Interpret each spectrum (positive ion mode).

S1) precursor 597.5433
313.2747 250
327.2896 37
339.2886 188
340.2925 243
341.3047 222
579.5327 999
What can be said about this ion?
C37H73O5+; most likely C37H72O5 as [M+H]+. No structure assigned. Likely class: Glycerolipids. RT = 8.4 min.
Annotated peaks: 579.5327: C37H71O4+ | 341.3047: C21H41O3+ | 339.2886: C21H39O3+ | 313.2747: C19H37O3+

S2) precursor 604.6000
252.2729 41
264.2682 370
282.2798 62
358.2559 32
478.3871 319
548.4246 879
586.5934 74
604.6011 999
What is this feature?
Level 4: C40H78NO2+. RT = 8.4 min.
Annotated peaks: 604.6011: precursor | 586.5934: C40H76NO+ | 282.2798: C18H36NO+ | 264.2682: C18H34N+

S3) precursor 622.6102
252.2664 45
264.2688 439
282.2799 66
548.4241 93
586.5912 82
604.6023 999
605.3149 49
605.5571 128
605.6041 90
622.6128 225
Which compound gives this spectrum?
Level 3: Cer 18:1;O2/22:0 | C40H79NO3 | [M+H]+. RT = 8.4 min.
Annotated peaks: 622.6128: precursor | 604.6023: C40H78NO2+ | 586.5912: C40H76NO+ | 282.2799: C18H36NO+ | 264.2688: C18H34N+

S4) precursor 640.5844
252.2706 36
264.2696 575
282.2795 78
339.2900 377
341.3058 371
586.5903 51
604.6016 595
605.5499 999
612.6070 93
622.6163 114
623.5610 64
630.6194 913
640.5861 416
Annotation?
Ion formula C39H78NO5+; adduct and structure open. RT = 8.5 min.
Annotated peaks: 640.5861: precursor | 623.5610: C39H75O5+ | 605.5499: C39H73O4+ | 341.3058: C21H41O3+ | 339.2900: C21H39O3+ | 282.2795: C18H36NO+ | 264.2696: C18H34N+

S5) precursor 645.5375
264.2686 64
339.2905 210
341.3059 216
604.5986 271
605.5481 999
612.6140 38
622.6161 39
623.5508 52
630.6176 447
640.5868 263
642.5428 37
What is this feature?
C39H74NaO5+; most likely C39H74O5 as [M+Na]+. No structure assigned. Likely class: Glycerolipids. RT = 8.5 min.
Annotated peaks: 341.3059: C21H41O3+ | 339.2905: C21H39O3+

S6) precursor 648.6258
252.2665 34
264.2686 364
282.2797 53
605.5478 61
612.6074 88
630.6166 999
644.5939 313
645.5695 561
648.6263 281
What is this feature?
[M+H]+ of Cer 18:1;O2/24:1, C42H81NO3 (rule-based lipid annotation). RT = 8.5 min.
Annotated peaks: 648.6263: precursor | 630.6166: C42H80NO2+ | 612.6074: C42H78NO+ | 282.2797: C18H36NO+ | 264.2686: C18H34N+

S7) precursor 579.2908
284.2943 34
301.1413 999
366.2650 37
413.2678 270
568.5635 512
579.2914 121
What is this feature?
Ion formula C32H44NaO8+; adduct and structure open. RT = 8.6 min.
Annotated peaks: 579.2914: precursor | 301.1413: C16H22NaO4+

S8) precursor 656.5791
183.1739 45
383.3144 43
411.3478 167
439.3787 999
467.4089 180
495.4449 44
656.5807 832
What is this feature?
[M+NH4]+ of TG 36:0, C39H74O6 (rule-based lipid annotation). RT = 8.6 min.
Annotated peaks: 656.5807: precursor | 495.4449: C31H59O4+ | 467.4089: C29H55O4+ | 439.3787: C27H51O4+ | 411.3478: C25H47O4+ | 383.3144: C23H43O4+ | 183.1739: C12H23O+

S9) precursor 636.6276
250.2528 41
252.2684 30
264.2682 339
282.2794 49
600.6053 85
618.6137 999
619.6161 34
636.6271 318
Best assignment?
ceramide; Cer 18:1;O2/23:0; C41H81NO3; [M+H]+. Double-bond positions are not determined. RT = 8.7 min.
Annotated peaks: 636.6271: precursor | 600.6053: C41H78NO+ | 282.2794: C18H36NO+ | 264.2682: C18H34N+ | 250.2528: C17H32N+

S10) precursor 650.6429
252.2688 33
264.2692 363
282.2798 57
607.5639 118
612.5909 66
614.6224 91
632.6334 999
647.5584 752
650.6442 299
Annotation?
Head-group and chain ions give ceramide: Cer 18:1;O2/24:0, C42H83NO3, [M+H]+. Double-bond positions are not determined. RT = 8.8 min.
Annotated peaks: 650.6442: precursor | 632.6334: C42H82NO2+ | 614.6224: C42H80NO+ | 282.2798: C18H36NO+ | 264.2692: C18H34N+

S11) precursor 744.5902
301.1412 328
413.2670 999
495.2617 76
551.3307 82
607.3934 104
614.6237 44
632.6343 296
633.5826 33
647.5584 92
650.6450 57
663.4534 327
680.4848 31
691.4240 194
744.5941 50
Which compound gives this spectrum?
No confident match or formula. RT = 8.9 min

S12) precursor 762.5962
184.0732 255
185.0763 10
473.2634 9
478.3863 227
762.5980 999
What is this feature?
phosphatidylcholine; PC 34:0; C42H84NO8P; [M+H]+. Only the total of carbons and double bonds is known. RT = 9.0 min.
Annotated peaks: 762.5980: precursor | 184.0732: C5H15NO4P+

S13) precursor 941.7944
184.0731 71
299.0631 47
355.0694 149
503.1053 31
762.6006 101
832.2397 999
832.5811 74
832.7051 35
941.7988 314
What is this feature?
No confident match or formula. RT = 9.0 min

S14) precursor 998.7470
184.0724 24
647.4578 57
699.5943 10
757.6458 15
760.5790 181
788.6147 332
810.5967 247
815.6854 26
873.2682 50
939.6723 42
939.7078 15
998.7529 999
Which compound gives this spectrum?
No annotation. RT = 9.0 min

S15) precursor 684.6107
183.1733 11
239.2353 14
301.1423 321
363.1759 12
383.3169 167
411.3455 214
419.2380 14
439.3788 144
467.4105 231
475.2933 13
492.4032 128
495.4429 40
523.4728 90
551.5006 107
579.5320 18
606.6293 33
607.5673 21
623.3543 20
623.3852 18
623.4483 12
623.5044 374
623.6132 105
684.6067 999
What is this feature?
Lipid: TG 38:0 (C41H78O6, [M+NH4]+). RT = 9.1 min.
Annotated peaks: 607.5673: C39H75O4+ | 579.5320: C37H71O4+ | 551.5006: C35H67O4+ | 523.4728: C33H63O4+ | 495.4429: C31H59O4+ | 467.4105: C29H55O4+ | 439.3788: C27H51O4+ | 411.3455: C25H47O4+ | 383.3169: C23H43O4+

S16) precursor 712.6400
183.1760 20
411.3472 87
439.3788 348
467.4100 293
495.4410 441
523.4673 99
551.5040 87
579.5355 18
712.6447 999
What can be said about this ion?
Level 3: TG 40:0 | C43H82O6 | [M+NH4]+. Sum composition; the individual chains are not resolved. RT = 9.4 min.
Annotated peaks: 712.6447: precursor | 579.5355: C37H71O4+ | 551.5040: C35H67O4+ | 495.4410: C31H59O4+ | 467.4100: C29H55O4+ | 439.3788: C27H51O4+ | 411.3472: C25H47O4+ | 183.1760: C12H23O+

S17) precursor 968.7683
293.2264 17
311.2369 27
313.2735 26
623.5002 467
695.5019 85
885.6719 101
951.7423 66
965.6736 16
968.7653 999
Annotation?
[M+NH4]+ of TG 60:12, C63H98O6 (rule-based lipid annotation). Sum composition; the individual chains are not resolved. RT = 9.9 min.
Annotated peaks: 968.7653: precursor | 951.7423: C63H99O6+ | 695.5019: C47H67O4+ | 623.5002: C41H67O4+ | 313.2735: C19H37O3+ | 311.2369: C22H31O+

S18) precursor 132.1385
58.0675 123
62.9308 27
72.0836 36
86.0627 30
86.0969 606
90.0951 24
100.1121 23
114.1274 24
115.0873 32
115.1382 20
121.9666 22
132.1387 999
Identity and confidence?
C7H18NO+; most likely C7H17NO as [M+H]+. No structure assigned. Likely class: Organonitrogen compounds. RT = 9.9 min.
Annotated peaks: 132.1387: precursor | 86.0969: C5H12N+

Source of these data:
Source: Mus musculus
Method: QTOF positive mode
Material: retinal tissue
Sex: male
Time: 1 year old
Study: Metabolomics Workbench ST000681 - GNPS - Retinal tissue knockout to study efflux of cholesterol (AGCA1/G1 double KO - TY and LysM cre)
